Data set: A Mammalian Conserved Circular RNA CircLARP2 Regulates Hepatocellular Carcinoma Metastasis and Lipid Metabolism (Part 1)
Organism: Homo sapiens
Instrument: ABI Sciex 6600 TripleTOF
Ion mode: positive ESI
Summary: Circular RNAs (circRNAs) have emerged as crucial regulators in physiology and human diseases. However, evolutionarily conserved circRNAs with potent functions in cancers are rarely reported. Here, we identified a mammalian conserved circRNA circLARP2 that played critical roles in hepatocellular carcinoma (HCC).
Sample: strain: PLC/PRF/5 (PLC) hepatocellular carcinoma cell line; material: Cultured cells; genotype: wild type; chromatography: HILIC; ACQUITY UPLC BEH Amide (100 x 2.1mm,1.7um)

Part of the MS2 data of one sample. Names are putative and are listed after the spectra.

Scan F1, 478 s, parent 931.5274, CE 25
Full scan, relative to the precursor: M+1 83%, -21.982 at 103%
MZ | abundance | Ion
81.0703 | 1 | 
86.0966 | 1 | 
95.0854 | 1 | 
104.1069 | 2 | 
146.9810 | 1 | 
203.0523 | 1 | 
265.0076 | 2 | 
283.0182 | 100 | C6H13NaO9P+
301.8530 | 1 | 
324.0449 | 1 | 
339.2882 | 1 | 
441.2363 | 1 | 
649.5165 | 13 | 
671.4993 | 31 | C36H73NaO7P+
689.5063 | 3 | 
931.5280 | 24 | precursor
Scan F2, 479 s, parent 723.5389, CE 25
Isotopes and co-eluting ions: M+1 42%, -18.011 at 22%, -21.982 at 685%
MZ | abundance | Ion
86.0968 | 15 | C5H12N+
146.9815 | 14 | C2H5NaO4P+
500.4807 | 3 | 
518.4913 | 2 | 
540.4741 | 100 | C34H63NNaO2+
664.4661 | 78 | C36H68NNaO6P+ (C3H9N lost)
723.5395 | 40 | precursor
Scan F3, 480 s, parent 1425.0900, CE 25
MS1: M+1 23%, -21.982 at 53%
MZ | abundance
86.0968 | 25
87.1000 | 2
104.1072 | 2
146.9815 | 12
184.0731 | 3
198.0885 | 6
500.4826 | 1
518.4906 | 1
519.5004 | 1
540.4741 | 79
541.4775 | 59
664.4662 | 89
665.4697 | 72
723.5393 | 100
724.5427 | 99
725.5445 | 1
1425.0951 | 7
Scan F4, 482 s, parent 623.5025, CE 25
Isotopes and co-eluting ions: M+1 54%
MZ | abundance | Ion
79.0547 | 10 | C6H7+
81.0703 | 15 | C6H9+
83.0859 | 8 | C6H11+
85.1015 | 10 | C6H13+
91.0545 | 14 | C7H7+
93.0702 | 11 | C7H9+
95.0858 | 20 | C7H11+
97.1014 | 5 | C7H13+
104.1070 | 2 | 
105.0700 | 9 | C8H9+
107.0858 | 6 | C8H11+
109.1013 | 11 | C8H13+
111.1172 | 2 | C8H15+
117.0699 | 9 | C9H9+
119.0855 | 9 | C9H11+
121.1011 | 5 | C9H13+
123.1168 | 5 | C9H15+
129.0696 | 4 | C10H9+
131.0854 | 11 | C10H11+
133.1011 | 5 | C10H13+
135.1167 | 2 | C10H15+
137.1321 | 2 | C10H17+
143.0855 | 4 | C11H11+
145.1007 | 7 | C11H13+
147.1167 | 3 | C11H15+
157.1010 | 3 | C12H13+
159.1165 | 5 | C12H15+
161.1324 | 3 | C12H17+
171.1160 | 3 | C13H15+
173.1322 | 3 | C13H17+
184.0732 | 4 | C9H12O4+•
185.1322 | 2 | C14H17+
201.1635 | 3 | C15H21+
239.2365 | 7 | C16H31O+
313.2728 | 6 | 
623.5018 | 100 | precursor
Scan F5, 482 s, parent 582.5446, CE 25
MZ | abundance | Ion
155.0099 | 1 | 
217.2098 | 1 | 
300.2891 | 29 | C18H38NO2+
308.6670 | 1 | 
309.2781 | 19 | C20H37O2+
318.2964 | 2 | 
328.3211 | 1 | 
388.6830 | 1 | 
520.5081 | 2 | C34H66NO2+ (C2H6O2 lost)
542.4894 | 1 | 
554.5703 | 1 | 
582.5443 | 100 | precursor
Scan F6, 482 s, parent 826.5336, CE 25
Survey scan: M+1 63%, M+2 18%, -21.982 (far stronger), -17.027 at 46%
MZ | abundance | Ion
86.0968 | 17 | C5H12N+
146.9815 | 30 | C2H5NaO4P+
184.0730 | 16 | 
185.0752 | 1 | 
305.9795 | 2 | 
439.2213 | 1 | 
513.2363 | 2 | 
549.4849 | 3 | 
621.4860 | 10 | 
643.4681 | 100 | C34H69NaO7P+
767.4603 | 46 | 
826.5344 | 32 | precursor
Scan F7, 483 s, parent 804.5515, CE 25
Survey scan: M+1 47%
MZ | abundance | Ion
86.0967 | 5 | C5H12N+
124.9998 | 2 | 
184.0728 | 100 | C5H15NO4P+
804.5524 | 3 | precursor
Scan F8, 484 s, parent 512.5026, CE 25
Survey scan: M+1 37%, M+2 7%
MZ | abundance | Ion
88.0757 | 1 | 
256.2628 | 33 | C16H34NO+
274.2732 | 2 | 
283.2625 | 26 | C18H35O2+
512.5024 | 100 | precursor
Scan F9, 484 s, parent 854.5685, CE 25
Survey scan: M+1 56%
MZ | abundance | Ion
86.0968 | 4 | C5H12N+
104.1072 | 1 | 
124.9998 | 2 | 
184.0729 | 100 | C5H15NO4P+
290.0062 | 1 | 
549.4871 | 4 | 
808.4950 | 1 | 
Scan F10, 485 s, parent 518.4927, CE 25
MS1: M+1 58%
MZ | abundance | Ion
81.0703 | 2 | 
83.0854 | 1 | 
95.0855 | 2 | 
109.1009 | 2 | 
121.1008 | 1 | 
250.2527 | 9 | C17H32N+
256.2625 | 3 | 
262.2523 | 100 | C18H32N+
264.2686 | 3 | 
280.2629 | 21 | C18H34NO+
488.4829 | 2 | 
500.4817 | 22 | C34H62NO+ (H2O lost)
518.4927 | 23 | precursor
Scan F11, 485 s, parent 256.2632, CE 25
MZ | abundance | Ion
88.0761 | 2 | C4H10NO+
102.0915 | 2 | C5H12NO+
113.9635 | 1 | 
256.2628 | 100 | precursor
Scan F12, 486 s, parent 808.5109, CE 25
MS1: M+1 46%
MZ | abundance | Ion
79.0548 | 2 | 
81.0703 | 3 | 
83.0858 | 2 | 
85.1014 | 2 | 
86.0968 | 4 | 
91.0547 | 3 | 
93.0704 | 3 | 
95.0858 | 5 | C7H11+
97.1013 | 1 | 
104.1070 | 1 | 
105.0703 | 2 | 
107.0856 | 1 | 
109.1013 | 3 | 
117.0701 | 2 | 
119.0858 | 2 | 
121.1010 | 1 | 
123.1168 | 1 | 
131.0854 | 2 | 
133.1006 | 2 | 
145.1011 | 2 | 
184.0730 | 100 | 
185.0769 | 5 | 
186.0780 | 4 | 
213.8754 | 1 | 
222.0887 | 4 | 
239.2358 | 2 | 
313.2729 | 5 | 
385.2730 | 2 | 
398.2696 | 1 | 
450.2990 | 2 | 
466.2557 | 1 | 
476.3120 | 2 | 
526.2250 | 2 | 
550.3494 | 3 | 
623.5023 | 76 | 
678.4690 | 2 | 
Scan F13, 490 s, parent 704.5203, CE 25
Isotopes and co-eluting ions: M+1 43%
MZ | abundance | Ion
86.0968 | 3 | 
124.9997 | 1 | 
184.0728 | 100 | C5H15NO4P+
704.5220 | 3 | precursor
Scan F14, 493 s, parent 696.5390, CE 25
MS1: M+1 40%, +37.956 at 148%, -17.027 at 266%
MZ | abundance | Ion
81.0701 | 2 | 
95.0857 | 1 | 
109.1009 | 1 | 
121.1013 | 1 | 
123.1166 | 1 | 
135.1172 | 1 | 
146.9816 | 1 | 
149.1322 | 1 | 
184.0731 | 4 | 
245.2260 | 2 | 
250.2520 | 14 | 
254.2472 | 2 | 
262.2523 | 100 | C18H32N+
264.2675 | 3 | 
272.2577 | 6 | C16H34NO2+
280.2636 | 7 | C18H34NO+
442.3142 | 1 | 
504.4776 | 7 | C33H62NO2+
516.4766 | 36 | C34H62NO2+
518.4927 | 11 | C34H64NO2+
534.4867 | 10 | 
572.4579 | 1 | 
696.5485 | 6 | precursor
Scan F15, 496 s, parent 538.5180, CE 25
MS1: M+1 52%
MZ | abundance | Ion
256.2628 | 33 | C16H34NO+
274.2732 | 1 | 
301.0583 | 1 | 
309.2780 | 23 | 
538.5179 | 100 | precursor
Scan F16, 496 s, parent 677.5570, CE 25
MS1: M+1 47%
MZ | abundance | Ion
86.0968 | 3 | 
124.9998 | 1 | 
184.0729 | 100 | C5H15NO4P+
185.0764 | 2 | 
677.5513 | 1 | 
Scan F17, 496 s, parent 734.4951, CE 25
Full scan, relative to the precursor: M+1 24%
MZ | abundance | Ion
81.0703 | 1 | 
83.0859 | 1 | 
85.1017 | 1 | 
86.0968 | 3 | 
95.0857 | 2 | 
97.1015 | 1 | 
109.1014 | 1 | 
124.9996 | 1 | 
184.0729 | 100 | 
185.0765 | 10 | 
186.0774 | 10 | 
187.0809 | 2 | 
237.2211 | 2 | 
239.2369 | 1 | 
324.2532 | 1 | 
549.4867 | 36 | C35H65O4+
716.5582 | 1 | 
Scan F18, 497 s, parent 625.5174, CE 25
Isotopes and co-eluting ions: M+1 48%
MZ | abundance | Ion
79.0547 | 11 | C6H7+
81.0703 | 26 | C6H9+
83.0859 | 17 | C6H11+
85.1018 | 4 | 
91.0546 | 18 | C7H7+
93.0702 | 16 | C7H9+
95.0858 | 34 | C7H11+
97.0651 | 4 | 
97.1014 | 14 | C7H13+
105.0700 | 13 | C8H9+
107.0858 | 11 | C8H11+
109.1012 | 19 | C8H13+
111.1169 | 6 | C8H15+
117.0699 | 6 | C9H9+
119.0855 | 18 | C9H11+
121.1011 | 20 | C9H13+
123.1166 | 6 | C9H15+
131.0854 | 9 | C10H11+
133.1010 | 14 | C10H13+
135.1167 | 14 | C10H15+
137.1323 | 4 | C10H17+
145.1004 | 5 | C11H13+
147.1164 | 7 | C11H15+
149.1323 | 9 | C11H17+
157.1012 | 5 | C12H13+
161.1328 | 4 | 
163.1475 | 4 | C12H19+
171.1167 | 5 | C13H15+
175.1477 | 4 | 
203.1791 | 18 | C15H23+
247.2413 | 5 | 
265.2520 | 14 | C18H33O+
269.2253 | 6 | 
339.2888 | 100 | C21H39O3+
393.2999 | 6 | C24H41O4+
625.5176 | 91 | precursor

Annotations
F1 (931.5274): Ion C49H81NaO13P+, likely [M+Na]+ of C49H81O13P; structure open. Class: Glycerophospholipids.
F2 (723.5389): [M+Na]+ of SM 34:2;O2, C39H77N2O6P.
F3 (1425.0900): No annotation.
F4 (623.5025): Ion formula C41H67O4+; adduct and structure open.
F5 (582.5446): Ion formula C36H72NO4+; adduct and structure open.
F6 (826.5336): Ion C46H78NNaO8P+, likely [M+Na]+ of C46H78NO8P; structure open.
F7 (804.5515): Ion C46H79NO8P+, likely [M+H]+ of C46H78NO8P; structure open.
F8 (512.5026): Ion formula C32H66NO3+; adduct and structure open. Class: Fatty Acyls.
Candidates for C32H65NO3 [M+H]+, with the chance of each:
  2-[dodecyl(2-hydroxyethyl)amino]ethyl hexadecanoate, CCCCCCCCCCCCCCCC(=O)OCCN(CCO)CCCCCCCCCCCC: 0.11
  other: 0.89
F9 (854.5685): Fragments are those of a phosphatidylcholine. Mass fits PC 42:10, C50H80NO8P, as [M+H]+.
F10 (518.4927): Ion formula C34H64NO2+; adduct and structure open.
F11 (256.2632): Ion C16H34NO+, likely [M+H]+ of C16H33NO; structure open.
Candidates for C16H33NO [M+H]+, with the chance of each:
  Palmitamide, CCCCCCCCCCCCCCCC(N)=O: 0.26
  N-methylpentadecanamide, CCCCCCCCCCCCCCC(=O)NC: 0.04
  N-tetradecylacetamide, CCCCCCCCCCCCCCNC(C)=O: 0.04
  other: 0.66
F12 (808.5109): Lipid: PS 38:6 (C44H74NO10P, [M+H]+).
F13 (704.5203): [M+H]+ of PC 30:1, C38H74NO8P.
F14 (696.5390): Ion C40H74NO8+, likely [M+H]+ of C40H73NO8; structure open. Class: Sphingolipids.
F15 (538.5180): Ion formula C34H68NO3+; adduct and structure open.
Candidates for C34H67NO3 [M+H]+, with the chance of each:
  CCCCCCCCC=CCCCCCCCC(=O)OCCN(CCO)CCCCCCCCCCCC (in silico): 0.13
  other: 0.87
F16 (677.5570): Ion C37H78N2O6P+, likely [M+H]+ of C37H77N2O6P; structure open.
F17 (734.4951): [M+H]+ of PS 32:1, C38H72NO10P (rule-based lipid annotation). Sum composition; the individual chains are not resolved.
F18 (625.5174): Ion formula C41H69O4+; adduct and structure open.
